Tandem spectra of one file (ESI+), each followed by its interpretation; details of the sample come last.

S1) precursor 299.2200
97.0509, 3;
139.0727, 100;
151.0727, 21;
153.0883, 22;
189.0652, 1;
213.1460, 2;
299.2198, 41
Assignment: Ion C13H27N6O2+, likely [M+H]+ of C13H26N6O2; structure open. Class: Triazines. Retention 208 s.
Possible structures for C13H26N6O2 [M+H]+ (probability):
- 2-N,4-N-bis(butoxymethyl)-1,3,5-triazine-2,4,6-triamine, CCCCOCNc1nc(N)nc(NCOCCCC)n1, p=0.42
- 2-N,2-N-bis(butoxymethyl)-1,3,5-triazine-2,4,6-triamine, CCCCOCN(COCCCC)c1nc(N)nc(N)n1, p=0.22
- none of these, p=0.36

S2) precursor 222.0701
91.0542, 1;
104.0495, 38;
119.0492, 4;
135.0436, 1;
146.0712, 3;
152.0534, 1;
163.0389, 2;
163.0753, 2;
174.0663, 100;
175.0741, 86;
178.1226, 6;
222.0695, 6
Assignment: Ion C10H12N3OS+, likely [M+H]+ of C10H11N3OS; structure open. Retention 141 s.
Assigned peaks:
- m/z 104.0495 C7H6N+ loss of C3H6N2OS
- m/z 119.0492 C8H7O+ loss of C2H5N3S
- m/z 174.0663 C9H8N3O+ loss of CH4S
- m/z 175.0741 C9H9N3O+•
- m/z 222.0695 precursor

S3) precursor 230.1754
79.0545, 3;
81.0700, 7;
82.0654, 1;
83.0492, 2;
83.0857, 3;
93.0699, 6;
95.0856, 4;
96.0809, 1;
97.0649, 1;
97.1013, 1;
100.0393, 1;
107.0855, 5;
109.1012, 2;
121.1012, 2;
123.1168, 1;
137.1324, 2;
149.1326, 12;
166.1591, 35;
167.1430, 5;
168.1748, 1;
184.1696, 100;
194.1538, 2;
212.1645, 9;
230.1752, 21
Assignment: Composition C12H24NO3+; not identified further. Class: Carboxylic acids and derivatives. Retention 187 s.
Assigned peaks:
- m/z 81.0700 C6H9+ loss of C6H15NO3
- m/z 93.0699 C7H9+ loss of C5H15NO3
- m/z 95.0856 C7H11+ loss of C5H13NO3
- m/z 107.0855 C8H11+ loss of C4H13NO3
- m/z 149.1326 C11H17+ loss of CH7NO3
- m/z 166.1591 C11H20N+ loss of CH2O2 + H2O
- m/z 167.1430 C11H19O+ loss of CH5NO2
- m/z 184.1696 C11H22NO+ loss of CH2O2
- m/z 212.1645 C12H22NO2+ loss of H2O
- m/z 230.1752 precursor

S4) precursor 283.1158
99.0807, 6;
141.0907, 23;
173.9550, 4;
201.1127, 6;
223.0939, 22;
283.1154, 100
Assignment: Composition C12H20NaO6+; not identified further. Retention 214 s.
Possible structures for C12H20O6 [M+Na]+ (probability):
- COC1(C)CC(OC(C)=O)OC(C)C1OC(C)=O, p=0.23
- methyl 5-acetyloxy-2-(acetyloxymethyl)hexanoate, COC(=O)C(CCC(C)OC(C)=O)COC(C)=O, p=0.05
- 2,2-bis(acetyloxymethyl)butyl acetate, CCC(COC(C)=O)(COC(C)=O)COC(C)=O, p=0.04
- none of these, p=0.68
Assigned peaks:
- m/z 99.0807 C6H11O+ loss of C6H9NaO5
- m/z 141.0907 C8H13O2+ loss of C4H7NaO4
- m/z 201.1127 C10H17O4+ loss of C2H3NaO2
- m/z 223.0939 C10H16NaO4+ loss of C2H4O2
- m/z 283.1154 precursor

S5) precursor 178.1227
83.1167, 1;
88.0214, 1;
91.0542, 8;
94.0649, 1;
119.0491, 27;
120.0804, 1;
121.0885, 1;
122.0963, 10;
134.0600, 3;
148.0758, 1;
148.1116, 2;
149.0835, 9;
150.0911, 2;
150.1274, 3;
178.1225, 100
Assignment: 4-(Diethylamino)benzaldehyde, CCN(CC)c1ccc(C=O)cc1; C11H15NO, [M+H]+. No standard was run. Class: Benzene and substituted derivatives. Retention 239 s.
Possible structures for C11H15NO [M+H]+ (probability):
- 4-(Diethylamino)benzaldehyde, CCN(CC)c1ccc(C=O)cc1, p=0.92
- none of these, p=0.08
Assigned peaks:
- m/z 91.0542 C7H7+ benzyl/tropylium
- m/z 119.0491 C8H7O+ loss of C3H9N
- m/z 122.0963 C8H12N+ loss of C3H4O
- m/z 134.0600 C8H8NO+ loss of C3H8
- m/z 148.1116 C10H14N+ loss of CH2O
- m/z 149.0835 C9H11NO+•
- m/z 150.0911 C9H12NO+ loss of C2H4
- m/z 150.1274 C10H16N+ loss of CO
- m/z 178.1225 precursor

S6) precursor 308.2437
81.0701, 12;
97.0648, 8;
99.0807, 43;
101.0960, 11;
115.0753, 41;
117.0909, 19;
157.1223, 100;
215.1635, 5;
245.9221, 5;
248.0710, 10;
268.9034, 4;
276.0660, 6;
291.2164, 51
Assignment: Ion C15H34NO5+, likely [M+NH4]+ of C15H30O5; structure open. Retention 216 s.
Assigned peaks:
- m/z 81.0701 C6H9+
- m/z 97.0648 C6H9O+
- m/z 99.0807 C6H11O+
- m/z 101.0960 C6H13O+
- m/z 115.0753 C6H11O2+ loss of C9H23NO3
- m/z 117.0909 C6H13O2+ loss of C9H21NO3
- m/z 157.1223 C9H17O2+ loss of C6H17NO3
- m/z 215.1635 C12H23O3+ loss of C3H11NO2
- m/z 291.2164 C15H31O5+ loss of NH3

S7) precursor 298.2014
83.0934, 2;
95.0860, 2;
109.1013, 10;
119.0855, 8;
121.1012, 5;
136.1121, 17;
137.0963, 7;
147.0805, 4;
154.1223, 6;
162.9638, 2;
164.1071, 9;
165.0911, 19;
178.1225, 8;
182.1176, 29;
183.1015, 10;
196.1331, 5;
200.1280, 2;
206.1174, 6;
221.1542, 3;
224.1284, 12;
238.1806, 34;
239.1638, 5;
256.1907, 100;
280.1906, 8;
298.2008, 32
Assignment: Best ion formula, uncertain: C16H28NO4+. Retention 238 s.
Assigned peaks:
- m/z 109.1013 C8H13+ loss of C8H15NO4
- m/z 119.0855 C9H11+ loss of C7H17NO4
- m/z 121.1012 C9H13+ loss of C7H15NO4
- m/z 136.1121 C9H14N+ loss of C7H14O4
- m/z 137.0963 C9H13O+ loss of C7H15NO3
- m/z 147.0805 C10H11O+ loss of C6H17NO3
- m/z 154.1223 C9H16NO+ loss of C7H12O3
- m/z 164.1071 C10H14NO+ loss of C6H14O3
- m/z 165.0911 C10H13O2+ loss of C6H15NO2
- m/z 178.1225 C11H16NO+ loss of C5H12O3
- m/z 182.1176 C10H16NO2+ loss of C6H12O2
- m/z 183.1015 C10H15O3+ loss of C6H13NO
- m/z 196.1331 C11H18NO2+ loss of C5H10O2
- m/z 224.1284 C12H18NO3+ loss of C4H10O
- m/z 238.1806 C14H24NO2+ loss of C2H4O2
- m/z 239.1638 C14H23O3+ loss of C2H5NO
- m/z 256.1907 C14H26NO3+ loss of C2H2O
- m/z 280.1906 C16H26NO3+ loss of H2O
- m/z 298.2008 precursor

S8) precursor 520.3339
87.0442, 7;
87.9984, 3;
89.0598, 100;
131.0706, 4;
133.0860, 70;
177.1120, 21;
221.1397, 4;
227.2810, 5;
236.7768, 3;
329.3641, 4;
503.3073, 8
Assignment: Level 2: undecaethylene glycol | C22H46O12 | [M+NH4]+ | OCCOCCOCCOCCOCCOCCOCCOCCOCCOCCOCCO. (Organooxygen compounds). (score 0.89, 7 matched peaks). Retention 153 s.
Assigned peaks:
- m/z 87.0442 C4H7O2+
- m/z 89.0598 C4H9O2+ (*CCOCCO)
- m/z 131.0706 C6H11O3+
- m/z 133.0860 C6H13O3+ (*CCOCCOCCO)
- m/z 177.1120 C8H17O4+ (*CCOCCOCCOCCO)
- m/z 503.3073 C22H47O12+ loss of NH3

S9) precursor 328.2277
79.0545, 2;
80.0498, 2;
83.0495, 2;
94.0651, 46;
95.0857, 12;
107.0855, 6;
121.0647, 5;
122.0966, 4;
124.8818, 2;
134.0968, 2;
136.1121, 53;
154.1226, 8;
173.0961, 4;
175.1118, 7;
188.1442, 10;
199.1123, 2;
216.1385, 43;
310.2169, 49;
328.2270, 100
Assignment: Ion C21H30NO2+, likely [M+H]+ of C21H29NO2; structure open. Class: Phenol ethers. Retention 196 s.
Assigned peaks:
- m/z 80.0498 C5H6N+
- m/z 83.0495 C5H7O+
- m/z 94.0651 C6H8N+
- m/z 95.0857 C7H11+
- m/z 107.0855 C8H11+
- m/z 121.0647 C8H9O+
- m/z 122.0966 C8H12N+
- m/z 134.0968 C9H12N+ loss of C12H18O2
- m/z 136.1121 C9H14N+ loss of C12H16O2
- m/z 154.1226 C9H16NO+ loss of C12H14O
- m/z 173.0961 C12H13O+ loss of C9H17NO
- m/z 175.1118 C12H15O+ loss of C9H15NO
- m/z 188.1442 C13H18N+ loss of C8H12O2
- m/z 199.1123 C14H15O+ loss of C7H15NO
- m/z 216.1385 C14H18NO+ loss of C7H12O
- m/z 310.2169 C21H28NO+ loss of H2O
- m/z 328.2270 precursor

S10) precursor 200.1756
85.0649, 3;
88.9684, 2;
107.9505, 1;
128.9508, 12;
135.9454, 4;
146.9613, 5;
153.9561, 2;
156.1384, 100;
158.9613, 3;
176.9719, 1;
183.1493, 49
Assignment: Composition C10H22N3O+; not identified further. Retention 179 s.
Assigned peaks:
- m/z 156.1384 C9H18NO+ loss of CH4N2
- m/z 183.1493 C10H19N2O+ loss of NH3

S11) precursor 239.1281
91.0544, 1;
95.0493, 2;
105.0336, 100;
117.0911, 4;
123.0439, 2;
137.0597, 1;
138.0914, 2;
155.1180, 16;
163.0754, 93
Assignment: Ion C13H19O4+, likely [M+H]+ of C13H18O4; structure open. Class: Benzene and substituted derivatives. Retention 220 s.
Assigned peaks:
- m/z 105.0336 C7H5O+ loss of C6H14O3
- m/z 117.0911 C6H13O2+ loss of C7H6O2
- m/z 163.0754 C10H11O2+ loss of C3H8O2

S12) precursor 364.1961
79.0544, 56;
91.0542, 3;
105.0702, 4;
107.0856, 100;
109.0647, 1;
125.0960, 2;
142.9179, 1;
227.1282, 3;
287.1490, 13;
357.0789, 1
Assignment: Ion C16H30NO8+, likely [M+NH4]+ of C16H26O8; structure open. Class: Carboxylic acids and derivatives. Retention 225 s.
Possible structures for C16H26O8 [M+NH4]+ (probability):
- 3,6,8-triacetyloxyoctyl acetate, CC(=O)OCCC(CCC(CCOC(C)=O)OC(C)=O)OC(C)=O, p=0.20
- [6-acetyloxy-2,5-bis(acetyloxymethyl)hexyl] acetate, CC(=O)OCC(CCC(COC(C)=O)COC(C)=O)COC(C)=O, p=0.08
- 2,7,8-triacetyloxyoctyl acetate, CC(=O)OCC(CCCCC(COC(C)=O)OC(C)=O)OC(C)=O, p=0.04
- (3,5,6-triacetyloxy-2-methylheptyl) acetate, CC(=O)OCC(C)C(CC(OC(C)=O)C(C)OC(C)=O)OC(C)=O, p=0.04
- none of these, p=0.64
Assigned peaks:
- m/z 79.0544 C6H7+
- m/z 105.0702 C8H9+
- m/z 107.0856 C8H11+
- m/z 287.1490 C14H23O6+ loss of C2H7NO2

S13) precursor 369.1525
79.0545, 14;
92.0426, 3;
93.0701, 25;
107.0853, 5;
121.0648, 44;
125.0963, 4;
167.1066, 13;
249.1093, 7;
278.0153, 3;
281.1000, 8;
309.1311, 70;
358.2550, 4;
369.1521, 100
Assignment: Ion C16H26NaO8+, likely [M+Na]+ of C16H26O8; structure open. Class: Carboxylic acids and derivatives. Retention 231 s.
Possible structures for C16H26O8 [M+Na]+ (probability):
- (3,5,6-triacetyloxy-2-methylheptyl) acetate, CC(=O)OCC(C)C(CC(OC(C)=O)C(C)OC(C)=O)OC(C)=O, p=0.10
- (2,3,4-triacetyloxy-5-methylheptyl) acetate, CCC(C)C(OC(C)=O)C(OC(C)=O)C(COC(C)=O)OC(C)=O, p=0.05
- none of these, p=0.85
Assigned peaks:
- m/z 79.0545 C6H7+
- m/z 93.0701 C7H9+
- m/z 107.0853 C8H11+
- m/z 121.0648 C8H9O+
- m/z 125.0963 C8H13O+
- m/z 167.1066 C10H15O2+
- m/z 249.1093 C12H18NaO4+ loss of C4H8O4
- m/z 281.1000 C12H18NaO6+ loss of C4H8O2
- m/z 309.1311 C14H22NaO6+ loss of C2H4O2
- m/z 369.1521 precursor

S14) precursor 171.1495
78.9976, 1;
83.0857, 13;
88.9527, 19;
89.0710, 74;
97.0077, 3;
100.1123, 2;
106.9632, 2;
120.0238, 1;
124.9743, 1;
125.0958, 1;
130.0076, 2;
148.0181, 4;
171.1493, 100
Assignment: Ion C9H19N2O+, likely [M+H]+ of C9H18N2O; structure open. Retention 177 s.
Possible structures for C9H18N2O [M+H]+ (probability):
- 2-amino-N-cyclohexylpropanamide, CC(N)C(=O)NC1CCCCC1, p=0.08
- 2-(methylamino)-N-(1-methylcyclopentyl)acetamide, CNCC(=O)NC1(C)CCCC1, p=0.04
- 1-Cyclohexyl-3-ethylurea, CCNC(=O)NC1CCCCC1, p=0.04
- none of these, p=0.84
Assigned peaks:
- m/z 83.0857 C6H11+ loss of C3H8N2O
- m/z 89.0710 C3H9N2O+ loss of C6H10
- m/z 171.1493 precursor

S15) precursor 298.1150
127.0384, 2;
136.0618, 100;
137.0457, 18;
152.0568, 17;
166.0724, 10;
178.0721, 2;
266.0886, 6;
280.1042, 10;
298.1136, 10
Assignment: Composition C11H16N5O5+; not identified further. Class: Purine nucleosides. Retention 25 s.
Assigned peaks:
- m/z 136.0618 C5H6N5+ loss of C6H10O5
- m/z 137.0457 C5H5N4O+ loss of C6H11NO4
- m/z 152.0568 C5H6N5O+ loss of C6H10O4
- m/z 166.0724 C6H8N5O+ loss of C5H8O4
- m/z 266.0886 C10H12N5O4+ loss of CH4O
- m/z 280.1042 C11H14N5O4+ loss of H2O
- m/z 298.1136 precursor

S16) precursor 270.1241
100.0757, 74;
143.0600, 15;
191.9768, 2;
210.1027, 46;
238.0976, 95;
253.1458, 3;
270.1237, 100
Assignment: Ion C15H16N3O2+, likely [M+H]+ of C15H15N3O2; structure open. Retention 222 s.
Assigned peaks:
- m/z 100.0757 C5H10NO+ loss of C10H6N2O
- m/z 143.0600 C9H7N2+ loss of C6H9NO2
- m/z 210.1027 C13H12N3+ loss of C2H4O2
- m/z 238.0976 C14H12N3O+ loss of CH4O
- m/z 270.1237 precursor

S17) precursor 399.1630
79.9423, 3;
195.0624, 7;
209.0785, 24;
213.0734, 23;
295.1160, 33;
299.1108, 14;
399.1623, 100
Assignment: Ion C17H28NaO9+, likely [M+Na]+ of C17H28O9; structure open. Class: Carboxylic acids and derivatives. Retention 219 s.
Possible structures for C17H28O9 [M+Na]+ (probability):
- COC(=O)CC(C)OC(=O)CC(C)OC(=O)CC(C)OC(=O)CC(C)O (in silico), p=0.20
- none of these, p=0.80
Assigned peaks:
- m/z 195.0624 C8H12NaO4+
- m/z 209.0785 C9H14NaO4+ loss of C8H14O5
- m/z 213.0734 C8H14NaO5+ loss of C9H14O4
- m/z 399.1623 precursor

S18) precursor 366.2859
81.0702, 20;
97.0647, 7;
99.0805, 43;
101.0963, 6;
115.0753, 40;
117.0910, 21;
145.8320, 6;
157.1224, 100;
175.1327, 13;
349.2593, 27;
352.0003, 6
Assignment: Ion C18H40NO6+, likely [M+NH4]+ of C18H36O6; structure open. Retention 233 s.
Possible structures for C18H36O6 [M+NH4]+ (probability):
- C=CCOCC(C)OCC(C)OCC(C)OCC(C)OCC(C)O, p=0.17
- CC1COC(C)COC(C)COC(C)COC(C)COC(C)CO1, p=0.11
- 1,5,9,13,17,21-hexaoxacyclotetracosane, C1COCCCOCCCOCCCOCCCOCCCOC1, p=0.07
- C=CCOC(C)COC(C)COC(C)COC(C)COC(C)CO, p=0.04
- none of these, p=0.61
Assigned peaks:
- m/z 81.0702 C6H9+
- m/z 97.0647 C6H9O+
- m/z 99.0805 C6H11O+
- m/z 101.0963 C6H13O+
- m/z 115.0753 C6H11O2+
- m/z 117.0910 C6H13O2+
- m/z 157.1224 C9H17O2+
- m/z 175.1327 C9H19O3+ loss of C9H21NO3
- m/z 349.2593 C18H37O6+ loss of NH3

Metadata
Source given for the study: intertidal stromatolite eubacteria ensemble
Instrument: Q Exactive
Preparation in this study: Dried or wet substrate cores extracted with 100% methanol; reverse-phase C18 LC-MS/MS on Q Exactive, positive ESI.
Sample: method: C18 reverse phase, positive ESI, Q Exactive; core depth: 0-1cm; time: day 2; setting: Middle of pool; material: stromatolite substrate core; extract: methanol (100%)
Study: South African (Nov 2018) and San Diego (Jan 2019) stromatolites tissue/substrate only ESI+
